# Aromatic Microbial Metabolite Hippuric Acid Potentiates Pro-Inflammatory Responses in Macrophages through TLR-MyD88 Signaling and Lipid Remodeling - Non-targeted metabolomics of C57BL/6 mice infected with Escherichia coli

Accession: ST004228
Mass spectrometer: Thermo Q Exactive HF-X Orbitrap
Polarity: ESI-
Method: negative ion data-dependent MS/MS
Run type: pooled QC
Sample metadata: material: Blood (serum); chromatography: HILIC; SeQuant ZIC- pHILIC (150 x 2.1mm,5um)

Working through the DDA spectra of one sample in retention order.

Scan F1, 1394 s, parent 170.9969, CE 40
170.9973 100 C3H7O6S- precursor
96.9602 58 HO4S-
127.0759 31
127.1131 14
59.0135 8 C2H3O2-
119.1290 7
153.0913 6
112.0475 5
Interpretation: Composition C3H7O6S-; not identified further. Likely class: Organic sulfuric acids and derivatives. (p = 0.91)

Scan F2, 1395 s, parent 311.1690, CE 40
311.1692 100 C17H27O3S- precursor
183.0121 49 C8H7O3S-
184.0203 7 C8H8O3S-•
197.0273 4 C9H9O3S-
221.9334 3
Interpretation: C17H27O3S-; most likely C17H28O3S as [M-H]-. No structure assigned. (p = 0.99).
Candidates for C17H28O3S [M-H]-, with the chance of each: 4-undecan-3-ylbenzenesulfonic acid, CCCCCCCCC(CC)c1ccc(S(=O)(=O)O)cc1, p=0.13; 4-undecan-6-ylbenzenesulfonic acid, CCCCCC(CCCCC)c1ccc(S(=O)(=O)O)cc1, p=0.11; C11-LAS, CCCCCCC(CCCC)c1ccc(S(=O)(=O)O)cc1, p=0.07; 4-undecan-2-ylbenzenesulfonic acid, CCCCCCCCCC(C)c1ccc(S(=O)(=O)O)cc1, p=0.07; other, p=0.62

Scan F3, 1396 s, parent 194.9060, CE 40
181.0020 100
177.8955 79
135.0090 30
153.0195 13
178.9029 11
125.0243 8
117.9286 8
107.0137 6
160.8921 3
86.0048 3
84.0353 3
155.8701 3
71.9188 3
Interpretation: No confident match or formula.

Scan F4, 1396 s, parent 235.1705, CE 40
220.1471 100 C14H20O2-•
235.1702 12 C15H23O2- precursor
205.1232 10 C13H17O2-
190.8491 9
177.0920 7 C11H13O2-
178.1000 4
61.9881 4
208.8592 2
156.8951 2
148.0540 2
229.1255 2
232.1147 1
210.0177 1
191.8504 1
Interpretation: C15H23O2-; most likely C15H24O2 as [M-H]-. No structure assigned. Likely class: Phenols. (p = 1.00).
Candidates for C15H24O2 [M-H]-, with the chance of each: 2,6-di-tert-butyl-4-methoxyphenol, COc1cc(C(C)(C)C)c(O)c(C(C)(C)C)c1, p=0.31; 2,5-Di-tert-butyl-4-methoxyphenol, COc1cc(C(C)(C)C)c(O)cc1C(C)(C)C, p=0.16; other, p=0.53

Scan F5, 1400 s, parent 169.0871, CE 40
125.0970 100 C8H13O-
66.0346 9
163.8824 8
125.9062 7
Interpretation: C9H13O3-; most likely C9H14O3 as [M-H]-. No structure assigned. (p = 0.92)

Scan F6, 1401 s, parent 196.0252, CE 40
181.0017 100
177.8953 69
196.0254 45 C8H6NO5- precursor
135.0090 32
153.0190 8 C7H5O4-
125.0243 8 C6H5O3-
178.9039 7
160.8922 5
117.9287 4
116.9286 4
181.0290 3
107.0138 3
79.0186 3
106.0561 3
Interpretation: C8H6NO5-; most likely C8H7NO5 as [M-H]-. No structure assigned. Likely class: Benzene and substituted derivatives. (p = 1.00).
Candidates for C8H7NO5 [M-H]-, with the chance of each: 5-Nitrovanillin, COc1cc(C=O)cc([N+](=O)[O-])c1O, p=0.60; (4-hydroxy-3-methoxyphenyl)-nitromethanone, COc1cc(C(=O)[N+](=O)[O-])ccc1O, p=0.03; other, p=0.37

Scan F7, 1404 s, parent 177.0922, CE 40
177.0924 100 C11H13O2- precursor
149.0970 29 C10H13O-
73.0296 21 C3H5O2-
136.9174 13
70.0621 12
54.9423 11
Interpretation: C11H13O2-; most likely C11H14O2 as [M-H]-. No structure assigned. (p = 0.91)

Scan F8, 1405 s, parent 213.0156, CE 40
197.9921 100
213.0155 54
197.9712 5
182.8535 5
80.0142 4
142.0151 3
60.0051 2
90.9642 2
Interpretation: C7H5N2O6-; most likely C7H6N2O6 as [M-H]-. No structure assigned. (p = 0.90)

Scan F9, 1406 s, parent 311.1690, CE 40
311.1690 100 C17H27O3S- precursor
183.0123 43 C8H7O3S-
184.0204 7 C8H8O3S-•
197.0282 3 C9H9O3S-
282.0020 2
298.8973 2
Interpretation: C17H27O3S-; most likely C17H28O3S as [M-H]-. No structure assigned. (p = 0.99).
Candidates for C17H28O3S [M-H]-, with the chance of each: 4-undecan-3-ylbenzenesulfonic acid, CCCCCCCCC(CC)c1ccc(S(=O)(=O)O)cc1, p=0.13; 4-undecan-6-ylbenzenesulfonic acid, CCCCCC(CCCCC)c1ccc(S(=O)(=O)O)cc1, p=0.11; C11-LAS, CCCCCCC(CCCC)c1ccc(S(=O)(=O)O)cc1, p=0.07; 4-undecan-2-ylbenzenesulfonic acid, CCCCCCCCCC(C)c1ccc(S(=O)(=O)O)cc1, p=0.07; other, p=0.62

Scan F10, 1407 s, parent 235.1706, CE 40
220.1471 100 C14H20O2-•
205.1234 10 C13H17O2-
235.1710 9 C15H23O2- precursor
190.8490 6
177.0935 5
61.9884 4
178.1008 3
208.8603 3
148.0528 2
156.8944 2
218.0953 2
79.0128 1
Interpretation: C15H23O2-; most likely C15H24O2 as [M-H]-. No structure assigned. Likely class: Phenols. (p = 1.00).
Candidates for C15H24O2 [M-H]-, with the chance of each: 2,6-di-tert-butyl-4-methoxyphenol, COc1cc(C(C)(C)C)c(O)c(C(C)(C)C)c1, p=0.31; 2,5-Di-tert-butyl-4-methoxyphenol, COc1cc(C(C)(C)C)c(O)cc1C(C)(C)C, p=0.16; other, p=0.53

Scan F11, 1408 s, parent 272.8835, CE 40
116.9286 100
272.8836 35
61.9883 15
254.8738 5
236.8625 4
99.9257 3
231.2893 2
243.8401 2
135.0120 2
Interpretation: No annotation.

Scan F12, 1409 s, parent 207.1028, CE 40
93.0346 100 C6H5O-
137.0244 54 C7H5O3-
207.1022 49 C12H15O3- precursor
61.9883 36
131.8720 12
143.8623 12
85.0656 11 C5H9O-
59.0261 10
88.0561 10
Interpretation: Composition C12H15O3-; not identified further. Likely class: Benzene and substituted derivatives. (p = 1.00)

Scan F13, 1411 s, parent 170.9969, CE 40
170.9971 100 C3H7O6S- precursor
96.9600 58 HO4S-
127.0767 38
127.1130 13
59.0135 6 C2H3O2-
134.1438 5
Interpretation: Composition C3H7O6S-; not identified further. Likely class: Organic sulfuric acids and derivatives. (p = 0.91)

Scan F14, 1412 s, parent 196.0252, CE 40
181.0018 100
177.8954 86
196.0254 43 C8H6NO5- precursor
135.0088 30
153.0195 12 C7H5O4-
178.9028 10
160.8921 7
107.0136 6
117.9289 6
125.0246 5 C6H5O3-
59.0075 3
Interpretation: C8H6NO5-; most likely C8H7NO5 as [M-H]-. No structure assigned. Likely class: Benzene and substituted derivatives. (p = 1.00).
Candidates for C8H7NO5 [M-H]-, with the chance of each: 5-Nitrovanillin, COc1cc(C=O)cc([N+](=O)[O-])c1O, p=0.60; (4-hydroxy-3-methoxyphenyl)-nitromethanone, COc1cc(C(=O)[N+](=O)[O-])ccc1O, p=0.03; other, p=0.37

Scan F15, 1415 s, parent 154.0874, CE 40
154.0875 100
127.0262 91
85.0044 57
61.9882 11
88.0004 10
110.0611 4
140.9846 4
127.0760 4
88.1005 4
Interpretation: Not annotated.

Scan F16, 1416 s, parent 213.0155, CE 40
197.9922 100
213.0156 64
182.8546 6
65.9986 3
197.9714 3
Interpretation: C7H5N2O6-; most likely C7H6N2O6 as [M-H]-. No structure assigned. (p = 0.91)

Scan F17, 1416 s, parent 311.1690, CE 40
311.1689 100 C17H27O3S- precursor
183.0122 42 C8H7O3S-
184.0204 4 C8H8O3S-•
197.0274 3 C9H9O3S-
85.9143 2
Interpretation: C17H27O3S-; most likely C17H28O3S as [M-H]-. No structure assigned. Likely class: Benzene and substituted derivatives. (p = 0.99).
Candidates for C17H28O3S [M-H]-, with the chance of each: 4-undecan-3-ylbenzenesulfonic acid, CCCCCCCCC(CC)c1ccc(S(=O)(=O)O)cc1, p=0.13; 4-undecan-6-ylbenzenesulfonic acid, CCCCCC(CCCCC)c1ccc(S(=O)(=O)O)cc1, p=0.11; C11-LAS, CCCCCCC(CCCC)c1ccc(S(=O)(=O)O)cc1, p=0.07; 4-undecan-2-ylbenzenesulfonic acid, CCCCCCCCCC(C)c1ccc(S(=O)(=O)O)cc1, p=0.07; other, p=0.62

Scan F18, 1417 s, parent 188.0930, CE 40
102.0560 100 C4H8NO2-
73.0292 16 C3H5O2-
56.9954 13
139.9123 9
83.0896 8
Interpretation: Composition C8H14NO4-; not identified further. Likely class: Carboxylic acids and derivatives. (p = 1.00)

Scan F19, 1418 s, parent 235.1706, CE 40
220.1471 100 C14H20O2-•
205.1233 11 C13H17O2-
190.8490 10
235.1696 9 C15H23O2- precursor
177.0916 7 C11H13O2-
178.1008 4
61.9884 3
191.8488 3
99.9257 2
229.1439 2
208.8604 2
148.0530 2
217.1100 2
141.1600 2
Interpretation: C15H23O2-; most likely C15H24O2 as [M-H]-. No structure assigned. Likely class: Phenols. (p = 0.99).
Candidates for C15H24O2 [M-H]-, with the chance of each: 2,6-di-tert-butyl-4-methoxyphenol, COc1cc(C(C)(C)C)c(O)c(C(C)(C)C)c1, p=0.31; 2,5-Di-tert-butyl-4-methoxyphenol, COc1cc(C(C)(C)C)c(O)cc1C(C)(C)C, p=0.16; other, p=0.53

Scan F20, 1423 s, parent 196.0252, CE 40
181.0018 100
177.8954 73
196.0252 47 C8H6NO5- precursor
135.0090 32
178.9031 11
153.0192 10 C7H5O4-
107.0135 9
117.9289 7
160.8928 5
125.0244 4 C6H5O3-
63.0696 3
136.0324 3
123.0094 3
Interpretation: C8H6NO5-; most likely C8H7NO5 as [M-H]-. No structure assigned. Likely class: Benzene and substituted derivatives. (p = 1.00).
Candidates for C8H7NO5 [M-H]-, with the chance of each: 5-Nitrovanillin, COc1cc(C=O)cc([N+](=O)[O-])c1O, p=0.60; (4-hydroxy-3-methoxyphenyl)-nitromethanone, COc1cc(C(=O)[N+](=O)[O-])ccc1O, p=0.03; other, p=0.37
